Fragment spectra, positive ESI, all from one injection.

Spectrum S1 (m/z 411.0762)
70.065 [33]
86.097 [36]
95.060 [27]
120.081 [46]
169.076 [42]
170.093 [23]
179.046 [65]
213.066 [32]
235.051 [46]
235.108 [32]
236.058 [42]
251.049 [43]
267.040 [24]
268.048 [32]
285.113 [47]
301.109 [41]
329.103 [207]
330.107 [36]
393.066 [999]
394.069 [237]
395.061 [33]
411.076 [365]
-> Assigned ions: 393.066 C19H13N4O4S+, 329.103 C19H13N4O2+. C19H15N4O5S+; most likely C19H14N4O5S as [M+H]+. No structure assigned. Estimated probability 0.96. Retention 153 s.

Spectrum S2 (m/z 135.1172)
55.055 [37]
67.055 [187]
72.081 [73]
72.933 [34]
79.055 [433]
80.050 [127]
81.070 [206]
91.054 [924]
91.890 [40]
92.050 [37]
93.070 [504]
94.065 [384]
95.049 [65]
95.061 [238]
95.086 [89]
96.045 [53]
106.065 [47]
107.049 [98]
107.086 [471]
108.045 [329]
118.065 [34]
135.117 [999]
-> Fragment formulas: 107.086 C8H11+, 93.070 C7H9+, 91.054 C7H7+, 81.070 C6H9+, 79.055 C6H7+, 67.055 C5H7+. Composition C10H15+; not identified further. Possibly formed in the source. Estimated probability 1.00. Retention 157 s.

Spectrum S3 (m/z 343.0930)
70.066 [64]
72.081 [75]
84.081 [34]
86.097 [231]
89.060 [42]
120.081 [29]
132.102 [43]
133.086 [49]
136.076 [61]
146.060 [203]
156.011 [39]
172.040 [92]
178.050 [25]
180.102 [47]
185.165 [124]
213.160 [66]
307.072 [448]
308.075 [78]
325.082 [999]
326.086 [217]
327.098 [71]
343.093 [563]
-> Peaks explained: 325.082 C17H13N2O5+, 307.072 C17H11N2O4+, 172.040 C10H6NO2+, 146.060 C9H8NO+, 136.076 C8H10NO+, 70.066 C4H8N+. Composition C17H15N2O6+; not identified further. Estimated probability 0.95. Retention 171 s.

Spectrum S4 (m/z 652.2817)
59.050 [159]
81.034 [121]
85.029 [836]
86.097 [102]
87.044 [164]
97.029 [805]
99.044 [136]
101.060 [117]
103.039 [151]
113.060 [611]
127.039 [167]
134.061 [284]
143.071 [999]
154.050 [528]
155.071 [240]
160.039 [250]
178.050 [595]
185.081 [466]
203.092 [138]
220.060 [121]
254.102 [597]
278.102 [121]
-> Ion formula probably C28H46NO16+. Estimated probability 0.83. Retention 162 s.

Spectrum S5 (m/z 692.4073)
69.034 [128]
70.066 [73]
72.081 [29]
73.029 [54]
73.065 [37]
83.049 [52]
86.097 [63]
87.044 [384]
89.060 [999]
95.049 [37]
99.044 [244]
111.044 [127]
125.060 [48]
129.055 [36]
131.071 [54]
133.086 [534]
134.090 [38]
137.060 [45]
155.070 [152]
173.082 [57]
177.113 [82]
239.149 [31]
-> Peaks explained: 155.070 C8H11O3+, 133.086 C6H13O3+, 99.044 C5H7O2+, 89.060 C4H9O2+, 87.044 C4H7O2+, 69.034 C4H5O+. C30H62NO16+; most likely C30H58O16 as [M+NH4]+. No structure assigned. Estimated probability 0.95. Retention 169 s.

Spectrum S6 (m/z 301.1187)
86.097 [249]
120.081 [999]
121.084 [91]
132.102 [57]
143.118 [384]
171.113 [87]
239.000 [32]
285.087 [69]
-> Ion formula probably C16H17N2O4+. Estimated probability 0.51. Retention 157 s.
Chance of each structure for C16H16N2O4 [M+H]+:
- NC(Cc1ccccc1)C(=O)Nc1ccc(O)c(C(=O)O)c1 (in silico) 14%
- not listed 86%

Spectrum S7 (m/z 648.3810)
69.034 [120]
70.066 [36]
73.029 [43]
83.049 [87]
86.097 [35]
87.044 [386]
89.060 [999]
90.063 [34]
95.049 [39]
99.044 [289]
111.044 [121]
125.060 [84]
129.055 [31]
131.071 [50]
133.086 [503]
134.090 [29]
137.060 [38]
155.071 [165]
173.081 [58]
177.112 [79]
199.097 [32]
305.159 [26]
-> C28H58NO15+; most likely C28H54O15 as [M+NH4]+. No structure assigned. Estimated probability 0.95. Retention 166 s.
Chance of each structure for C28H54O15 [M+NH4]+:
- OCCOCCOCCOCCOCCOCCOC1COC2C(OCCOCCOCCOCCOCCO)COC12 (in silico) 14%
- not listed 86%

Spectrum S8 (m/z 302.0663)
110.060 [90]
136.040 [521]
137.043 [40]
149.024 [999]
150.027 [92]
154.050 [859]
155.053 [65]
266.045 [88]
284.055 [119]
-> Assigned ions: 284.055 C15H10NO5+, 266.045 C15H8NO4+, 154.050 C7H8NO3+, 149.024 C8H5O3+, 136.040 C7H6NO2+. C15H12NO6+; most likely C15H11NO6 as [M+H]+. No structure assigned. Estimated probability 1.00. Retention 174 s.
Chance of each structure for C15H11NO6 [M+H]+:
- 2-[(2-carboxybenzoyl)amino]-5-hydroxybenzoic acid, O=C(O)c1cc(O)ccc1NC(=O)c1ccccc1C(=O)O 27%
- 5-[(2-carboxybenzoyl)amino]-2-hydroxybenzoic acid, O=C(O)c1cc(NC(=O)c2ccccc2C(=O)O)ccc1O 4%
- not listed 69%

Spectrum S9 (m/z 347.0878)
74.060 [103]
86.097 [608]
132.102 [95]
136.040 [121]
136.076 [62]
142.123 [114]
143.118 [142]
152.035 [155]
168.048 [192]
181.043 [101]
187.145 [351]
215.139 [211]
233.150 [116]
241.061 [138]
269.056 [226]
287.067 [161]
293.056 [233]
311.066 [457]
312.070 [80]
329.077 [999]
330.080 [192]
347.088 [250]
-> Assigned ions: 329.077 C16H13N2O6+, 311.066 C16H11N2O5+, 293.056 C16H9N2O4+, 287.067 C14H11N2O5+, 269.056 C14H9N2O4+, 152.035 C7H6NO3+. C16H15N2O7+; most likely C16H14N2O7 as [M+H]+. No structure assigned. Estimated probability 0.95. Retention 156 s.

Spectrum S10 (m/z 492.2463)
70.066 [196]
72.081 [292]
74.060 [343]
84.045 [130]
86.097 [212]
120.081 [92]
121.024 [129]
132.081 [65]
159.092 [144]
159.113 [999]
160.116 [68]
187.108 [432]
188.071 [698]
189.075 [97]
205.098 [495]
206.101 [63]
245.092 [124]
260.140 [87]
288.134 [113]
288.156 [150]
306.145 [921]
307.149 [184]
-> Fragments: 306.145 C15H20N3O4+, 205.098 C11H13N2O2+, 188.071 C11H10NO2+, 159.113 C7H15N2O2+. C23H34N5O7+; most likely C23H33N5O7 as [M+H]+. No structure assigned. Estimated probability 0.99. Retention 159 s.
Chance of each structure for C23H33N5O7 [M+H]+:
- CC(C)C(NC(=O)C(N)CO)C(=O)NC(C(=O)NC(Cc1c[nH]c2ccccc12)C(=O)O)C(C)O (in silico) 21%
- not listed 79%

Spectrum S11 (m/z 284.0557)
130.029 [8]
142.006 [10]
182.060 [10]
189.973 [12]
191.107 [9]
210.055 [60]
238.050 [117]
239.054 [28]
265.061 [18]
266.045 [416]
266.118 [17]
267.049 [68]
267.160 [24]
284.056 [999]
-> Fragment formulas: 266.045 C15H8NO4+, 238.050 C14H8NO3+. C15H10NO5+; most likely C15H9NO5 as [M+H]+. No structure assigned. Estimated probability 0.95. Retention 173 s.

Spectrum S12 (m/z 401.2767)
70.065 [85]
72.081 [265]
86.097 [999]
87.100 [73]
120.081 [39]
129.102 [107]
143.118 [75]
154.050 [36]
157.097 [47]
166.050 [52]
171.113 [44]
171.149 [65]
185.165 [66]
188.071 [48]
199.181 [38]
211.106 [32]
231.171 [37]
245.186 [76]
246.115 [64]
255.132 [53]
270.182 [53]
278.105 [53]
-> Peaks explained: 129.102 C6H13N2O+, 86.097 C5H12N+, 72.081 C4H10N+. C19H37N4O5+; most likely C19H36N4O5 as [M+H]+. No structure assigned. Estimated probability 0.96. Retention 165 s.

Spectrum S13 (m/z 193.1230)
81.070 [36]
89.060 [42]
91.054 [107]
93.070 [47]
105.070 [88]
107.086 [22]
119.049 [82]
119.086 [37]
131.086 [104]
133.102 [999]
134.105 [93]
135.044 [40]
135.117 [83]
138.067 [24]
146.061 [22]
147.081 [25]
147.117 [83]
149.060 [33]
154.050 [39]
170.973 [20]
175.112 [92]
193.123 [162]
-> Composition C12H17O2+; not identified further. Estimated probability 1.00. Retention 158 s.

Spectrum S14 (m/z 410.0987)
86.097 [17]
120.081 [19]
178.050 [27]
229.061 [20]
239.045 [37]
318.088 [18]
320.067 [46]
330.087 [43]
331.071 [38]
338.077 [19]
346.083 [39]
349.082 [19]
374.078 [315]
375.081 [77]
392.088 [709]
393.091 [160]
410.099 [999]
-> Assigned ions: 392.088 C20H14N3O6+, 374.078 C20H12N3O5+, 330.087 C19H12N3O3+, 320.067 C17H10N3O4+. C20H16N3O7+; most likely C20H15N3O7 as [M+H]+. No structure assigned. Estimated probability 0.96. Retention 175 s.

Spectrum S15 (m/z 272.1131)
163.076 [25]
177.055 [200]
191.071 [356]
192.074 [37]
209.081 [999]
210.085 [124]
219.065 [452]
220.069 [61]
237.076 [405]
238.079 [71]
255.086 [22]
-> Composition C12H18NO6+; not identified further. Class: Phenylpropanoic acids. Estimated probability 1.00. Retention 161 s.

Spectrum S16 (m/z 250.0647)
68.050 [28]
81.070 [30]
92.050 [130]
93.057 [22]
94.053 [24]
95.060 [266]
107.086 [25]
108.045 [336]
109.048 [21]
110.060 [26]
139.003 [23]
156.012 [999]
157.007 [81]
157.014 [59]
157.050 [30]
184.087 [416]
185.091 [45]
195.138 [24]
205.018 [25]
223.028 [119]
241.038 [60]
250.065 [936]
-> Fragment formulas: 184.087 C11H10N3+, 156.012 C6H6NO2S+, 108.045 C6H6NO+, 95.060 C5H7N2+. C11H11N3O2S, [M+H]+: Sulfapyridine or an isomer (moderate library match). O=S(=O)(Nc1ccccn1)c1ccc(N)cc1. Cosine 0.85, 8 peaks. Retention 158 s.

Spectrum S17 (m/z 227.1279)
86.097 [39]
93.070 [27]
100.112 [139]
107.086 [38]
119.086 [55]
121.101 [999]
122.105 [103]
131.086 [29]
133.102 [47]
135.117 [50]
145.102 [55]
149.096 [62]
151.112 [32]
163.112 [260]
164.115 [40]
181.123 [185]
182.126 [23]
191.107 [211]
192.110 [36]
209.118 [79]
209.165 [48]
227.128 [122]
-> Fragment formulas: 191.107 C12H15O2+, 181.123 C11H17O2+, 163.112 C11H15O+, 121.101 C9H13+. Composition C12H19O4+; not identified further. Estimated probability 1.00. Retention 156 s.

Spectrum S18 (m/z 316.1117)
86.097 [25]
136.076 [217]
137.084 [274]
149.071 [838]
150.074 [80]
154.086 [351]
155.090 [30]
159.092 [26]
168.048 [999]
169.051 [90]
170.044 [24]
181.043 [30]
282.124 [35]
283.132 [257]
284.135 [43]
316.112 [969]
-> [M+H]+ of Omeprazole 4-desmethylthioether (C16H17N3O2S); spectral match. COc1ccc2[nH]c(SCc3[nH]cc(C)c(=O)c3C)nc2c1. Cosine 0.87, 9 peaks. Retention 160 s.

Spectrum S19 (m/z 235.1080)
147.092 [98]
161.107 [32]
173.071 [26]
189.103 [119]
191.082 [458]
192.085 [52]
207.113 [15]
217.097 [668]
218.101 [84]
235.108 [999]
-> Composition C12H15N2O3+; not identified further. Estimated probability 1.00. Retention 165 s.

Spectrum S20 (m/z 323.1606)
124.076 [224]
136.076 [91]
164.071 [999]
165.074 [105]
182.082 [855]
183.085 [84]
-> Ion formula probably C16H23N2O5+. Estimated probability 0.51. Retention 162 s.

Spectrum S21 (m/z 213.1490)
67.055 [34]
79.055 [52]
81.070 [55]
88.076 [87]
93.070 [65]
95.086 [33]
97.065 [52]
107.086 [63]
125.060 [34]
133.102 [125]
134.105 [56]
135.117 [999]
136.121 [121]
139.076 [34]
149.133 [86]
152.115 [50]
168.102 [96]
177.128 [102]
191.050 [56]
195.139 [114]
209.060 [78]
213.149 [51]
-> Composition C12H21O3+; not identified further. Estimated probability 1.00. Retention 157 s.

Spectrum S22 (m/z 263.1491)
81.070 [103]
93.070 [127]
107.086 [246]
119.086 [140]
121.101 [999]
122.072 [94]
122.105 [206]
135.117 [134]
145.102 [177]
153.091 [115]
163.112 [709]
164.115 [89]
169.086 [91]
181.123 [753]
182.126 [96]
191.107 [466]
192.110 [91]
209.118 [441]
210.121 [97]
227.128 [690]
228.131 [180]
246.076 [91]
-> Peaks explained: 227.128 C12H19O4+, 209.118 C12H17O3+, 191.107 C12H15O2+, 181.123 C11H17O2+, 163.112 C11H15O+, 121.101 C9H13+. C12H23O6+; most likely C12H22O6 as [M+H]+. No structure assigned. Estimated probability 0.99. Retention 156 s.

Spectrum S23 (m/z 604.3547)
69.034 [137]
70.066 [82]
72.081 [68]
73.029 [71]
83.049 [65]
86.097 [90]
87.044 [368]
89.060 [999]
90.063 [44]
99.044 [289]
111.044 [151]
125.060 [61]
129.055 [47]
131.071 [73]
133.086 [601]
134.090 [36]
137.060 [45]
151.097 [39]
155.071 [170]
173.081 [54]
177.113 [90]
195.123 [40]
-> Peaks explained: 133.086 C6H13O3+, 99.044 C5H7O2+, 89.060 C4H9O2+, 87.044 C4H7O2+. C26H54NO14+; most likely C26H50O14 as [M+NH4]+. No structure assigned. Estimated probability 0.94. Retention 163 s.

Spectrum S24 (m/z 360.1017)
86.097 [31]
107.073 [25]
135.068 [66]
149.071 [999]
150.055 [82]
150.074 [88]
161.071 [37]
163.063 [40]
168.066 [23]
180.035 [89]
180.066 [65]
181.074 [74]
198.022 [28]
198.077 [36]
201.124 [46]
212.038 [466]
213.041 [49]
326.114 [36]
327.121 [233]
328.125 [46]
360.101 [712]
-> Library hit: Omeprazole sulfide 5-carboxylic acid; C17H17N3O4S; [M+H]+; COc1ccc2[nH]c(SCc3ncc(C(=O)O)c(OC)c3C)nc2c1. No standard was run, so an isomer is possible. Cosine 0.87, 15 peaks. Retention 157 s.

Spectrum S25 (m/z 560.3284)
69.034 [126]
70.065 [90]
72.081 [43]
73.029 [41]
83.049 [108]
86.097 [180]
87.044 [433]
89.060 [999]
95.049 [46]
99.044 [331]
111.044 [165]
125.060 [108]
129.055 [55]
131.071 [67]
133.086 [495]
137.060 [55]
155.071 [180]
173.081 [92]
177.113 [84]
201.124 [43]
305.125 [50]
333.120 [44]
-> C24H50NO13+; most likely C24H46O13 as [M+NH4]+. No structure assigned. Estimated probability 0.97. Retention 159 s.

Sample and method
Organism or sample type: Homo sapiens
Mass spectrometer: Q Exactive
Preparation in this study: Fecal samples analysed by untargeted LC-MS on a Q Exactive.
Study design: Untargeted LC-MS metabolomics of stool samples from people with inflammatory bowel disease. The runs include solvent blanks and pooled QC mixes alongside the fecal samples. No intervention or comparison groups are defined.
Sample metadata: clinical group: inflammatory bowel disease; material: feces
Project: IBD Stool Samples Metabolomics
Keywords: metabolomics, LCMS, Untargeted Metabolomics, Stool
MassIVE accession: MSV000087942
